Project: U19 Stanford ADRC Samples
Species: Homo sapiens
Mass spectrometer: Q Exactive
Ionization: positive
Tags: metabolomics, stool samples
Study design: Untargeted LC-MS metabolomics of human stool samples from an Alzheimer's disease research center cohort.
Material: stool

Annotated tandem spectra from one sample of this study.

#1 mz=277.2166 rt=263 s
large (>50%)	137.0601 [C8H9O2+] / 171.1381 [C10H19O2+]
medium (15-50%)	277.2160 [C18H29O2+ (precursor)] / 121.1014 [C9H13+] / 135.1172 [C10H15+] / 93.0699 [C7H9+] / 81.0702 [C6H9+] / 107.0857 [C8H11+]
small (<15%)	80.9481 / 67.0547 [C5H7+] / 111.0444 [C6H7O2+] / 95.0858 [C7H11+] / 157.0498 / 149.1329 [C11H17+] / 90.9769 / 57.0705 [C4H9+] / 119.0859 [C9H11+] / 79.0546 [C6H7+] / 138.0636 / 172.1417 / 147.1172 [C11H15+] / 159.1173 [C12H15+] / 109.0651 [C7H9O+] / 109.1014 [C8H13+] / 97.0650 [C6H9O+] / 161.0962 [C11H13O+] / 123.0808 [C8H11O+] / 231.1746 [C16H23O+ loss of C2H6O]
Interpretation: The ion is C18H29O2+. Class: Fatty Acyls. Estimated probability 1.00.

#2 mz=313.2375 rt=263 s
large (>50%)	137.0602 [C8H9O2+] / 277.1800 / 149.0599 [C9H9O2+]
medium (15-50%)	125.0963 [C8H13O+] / 277.2162 [C18H29O2+ loss of 2 H2O] / 81.0700 [C6H9+] / 107.0857 [C8H11+] / 95.0856 [C7H11+] / 135.1173 [C10H15+] / 295.1902 / 167.0857 / 97.1014 [C7H13+] / 83.0857 [C6H11+] / 189.1126 [C9H17O4+] / 278.1838 / 249.1848 [C16H25O2+ loss of C2H8O2] / 111.0443 [C6H7O2+] / 90.9767 / 273.1066 / 121.1015 [C9H13+] / 231.1745 [C16H23O+ loss of C2H10O3] / 93.0700 [C7H9+]
small (<15%)	109.1014 [C8H13+] / 147.1170 [C11H15+] / 62.9822 / 295.2274 [C18H31O3+ loss of H2O] / 149.0966 [C10H13O+] / 67.0547 [C5H7+]
Interpretation: The ion is C18H33O4+. Estimated probability 1.00.

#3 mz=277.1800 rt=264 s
large (>50%)	171.1382 [C10H19O2+]
medium (15-50%)	137.0600 [C8H9O2+]
small (<15%)	172.1411 / 121.1015 [C9H13+] / 80.9481 / 107.0857 [C8H11+] / 95.0856 [C7H11+] / 277.1785 [C17H25O3+ (precursor)] / 90.9767 / 157.0497 / 81.0700 [C6H9+] / 57.0704 [C4H9+] / 109.1014 [C8H13+] / 135.1169 [C10H15+] / 137.0963 [C9H13O+] / 67.0546 [C5H7+] / 123.0807 [C8H11O+] / 161.0964 [C11H13O+] / 133.1013 / 149.0961 / 179.1069 / 219.0574 / 111.0442 / 93.0701 / 226.7939 / 97.0650 / 249.7215 / 69.0703
Interpretation: The ion is C17H25O3+. May be an in-source fragment. Estimated probability 1.00.

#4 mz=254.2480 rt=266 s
large (>50%)	254.2480 [C16H32NO+ (precursor)]
medium (15-50%)	137.0965 [C9H13O+] / 121.1014 [C9H13+] / 69.0702 [C5H9+] / 212.2375 [C14H30N+ loss of C2H2O] / 83.0858 [C6H11+] / 123.0807 [C8H11O+] / 95.0856 [C7H11+] / 87.0442
small (<15%)	159.1168 / 97.1013 [C7H13+] / 55.0548 [C4H7+] / 100.0758 [C5H10NO+] / 111.1169 [C8H15+] / 177.1277 / 60.0449 [C2H6NO+] / 57.0704 [C4H9+] / 197.1178 / 167.0858 / 97.0649 [C6H9O+] / 89.0597 / 81.0701 [C6H9+] / 71.0494 [C4H7O+] / 109.1014 [C8H13+] / 107.0858 [C8H11+] / 237.1472 / 139.1118 [C9H15O+] / 99.0803 [C6H11O+]
Interpretation: The ion is C16H32NO+. Estimated probability 0.99.

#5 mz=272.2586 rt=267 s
large (>50%)	254.2480 [C16H32NO+ loss of H2O]
medium (15-50%)	272.2585 [C16H34NO2+ (precursor)] / 255.2514
small (<15%)	100.0758 [C5H10NO+] / 86.0602 [C4H8NO+] / 90.9767 / 88.0760 / 106.0867 / 57.0705 / 256.2635 / 71.0860 / 118.0866 / 192.1387 / 95.0856 / 70.0656 / 81.0703 / 237.1851 / 84.9600 / 104.0708
Interpretation: Ion C16H34NO2+, likely [M+H]+ of C16H33NO2; structure open. Estimated probability 0.81.
Structure candidates for C16H33NO2 [M+H]+, most likely first: 0.11 CCCCCCCCCCCCN1CCOC(O)C1 (in silico) | 0.89 other

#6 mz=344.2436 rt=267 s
large (>50%)	291.1955 [C18H27O3+ loss of 2 H2O + NH3] / 273.1850 [C18H25O2+ loss of H9NO3] / 309.2062 [C18H29O4+ loss of H2O + NH3]
medium (15-50%)	121.1015 [C9H13+] / 292.1991 / 263.2010 [C17H27O2+ loss of CH7NO3] / 95.0855 [C7H11+] / 135.1170 [C10H15+] / 255.1744 [C18H23O+ loss of H11NO4] / 274.1884 / 107.0857 [C8H11+] / 81.0701 [C6H9+] / 90.9766 / 245.1904 [C17H25O+ loss of CH9NO4]
small (<15%)	109.1012 [C8H13+] / 93.0700 [C7H9+] / 123.0806 [C8H11O+] / 147.1169 [C11H15+] / 305.2218 / 67.0546 [C5H7+] / 149.0962 [C10H13O+] / 89.0598 / 175.1121 [C12H15O+] / 171.1170 [C13H15+] / 79.0545 [C6H7+] / 133.0860 / 119.0857 [C9H11+] / 163.1120 [C11H15O+]
Interpretation: Ion C18H34NO5+, likely [M+NH4]+ of C18H30O5; structure open. Estimated probability 0.96.

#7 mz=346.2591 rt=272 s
large (>50%)	293.2114 [C18H29O3+ loss of 2 H2O + NH3]
medium (15-50%)	311.2220 [C18H31O4+ loss of H2O + NH3] / 275.2007 [C18H27O2+ loss of H9NO3] / 294.2148
small (<15%)	81.0701 [C6H9+] / 265.2165 [C17H29O2+ loss of CH7NO3] / 109.1015 [C8H13+] / 312.2252 / 167.1073 [C10H15O2+] / 90.9767 / 121.1014 [C9H13+] / 107.0857 [C8H11+] / 153.0912 [C9H13O2+] / 80.9481 / 95.0857 [C7H11+] / 93.0700 [C7H9+] / 257.1905 [C18H25O+ loss of H11NO4] / 147.1170 [C11H15+] / 276.2046 / 97.1013 [C7H13+] / 133.1016 / 165.0912 / 67.0546 / 79.0546 / 123.1171 / 125.0965 / 266.2198 / 135.1172
Interpretation: Ion C18H36NO5+, likely [M+NH4]+ of C18H32O5; structure open. Estimated probability 0.98.

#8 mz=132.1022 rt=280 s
large (>50%)	86.0966 [C5H12N+ loss of CH2O2]
medium (15-50%)	62.9295 / 121.9664
small (<15%)	87.0999 / 132.1022 [C6H14NO2+ (precursor)] / 64.9277 / 69.0702 / 123.9647 / 103.9557 / 91.8924 / 72.0448 / 105.0701 / 114.0914 / 72.0811 / 91.8899 / 86.0604 / 87.0442 / 114.0552 / 87.1021
Interpretation: Ion C6H14NO2+, likely [M+H]+ of C6H13NO2; structure open. Estimated probability 1.00.
Structure candidates for C6H13NO2 [M+H]+, most likely first: 0.34 Leucine, CC(C)CC(N)C(=O)O | 0.13 Isoleucine, CCC(C)C(N)C(=O)O | 0.53 other
